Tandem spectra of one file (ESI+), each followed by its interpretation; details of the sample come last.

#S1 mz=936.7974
{[625.5173,100][C41H69O4+] [919.7335,26] [623.5018,12][C41H67O4+] [601.5180,11][C39H69O4+] [615.4952,8][C39H67O5+] [627.5318,7][C41H71O4+] [339.2890,5][C21H39O3+] [637.4834,3] [88.1134,2] [649.5125,2]}
Annotation?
[M+NH4]+ of TG 57:7, C60H102O6 (rule-based lipid annotation). Retention time: 9.8 min.

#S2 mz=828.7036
{[828.7004,100][C52H94NO6+ (precursor)] [599.5054,19][C39H67O4+] [531.4390,16][C34H59O4+] [571.4691,8][C37H63O4+] [811.6850,8][C52H91O6+] [533.4565,6][C34H61O4+] [184.0722,6][C9H12O4+•] [573.4875,6][C37H65O4+] [601.5105,5] [535.4669,5]}
Annotation?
Level 4: C52H94NO6+. Retention time: 9.7 min.

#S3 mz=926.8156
{[102.1279,100] [909.6897,76] [601.5210,32][C39H69O4+] [430.3727,31] [599.5048,26][C39H67O4+] [429.3775,17] [623.5088,17][C37H69NO6+•] [431.3850,13] [908.8289,12] [597.4954,12]}
Best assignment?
Ion formula C59H108NO6+; adduct and structure open. Class: Glycerolipids. Retention time: 9.8 min.

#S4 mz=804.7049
{[804.7054,100][C50H94NO6+ (precursor)] [507.4404,21][C32H59O4+] [545.4548,12][C35H61O4+] [522.5241,8][C34H68NO2+] [587.5019,7][C38H67O4+] [561.4890,7][C36H65O4+] [519.4382,7][C33H59O4+] [559.4705,6][C36H63O4+] [533.4576,6][C34H61O4+] [505.4250,6][C32H57O4+]}
Best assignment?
Ion formula C50H94NO6+; adduct and structure open. Class: Glycerolipids. Retention time: 9.8 min.

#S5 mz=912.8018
{[601.5174,100][C39H69O4+] [895.7350,22] [599.5006,8][C39H67O4+] [613.4801,4][C39H65O5+] [615.4947,4] [88.1130,2] [603.5338,2]}
Which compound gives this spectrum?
C58H106NO6+; most likely C58H102O6 as [M+NH4]+. No structure assigned. Class: Glycerolipids. Retention time: 9.8 min.

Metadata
Source: Homo sapiens
Study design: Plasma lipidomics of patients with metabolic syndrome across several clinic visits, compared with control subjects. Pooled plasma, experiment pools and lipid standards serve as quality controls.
This injection: material: plasma; time: visit 1; clinical group: metabolic syndrome
Title: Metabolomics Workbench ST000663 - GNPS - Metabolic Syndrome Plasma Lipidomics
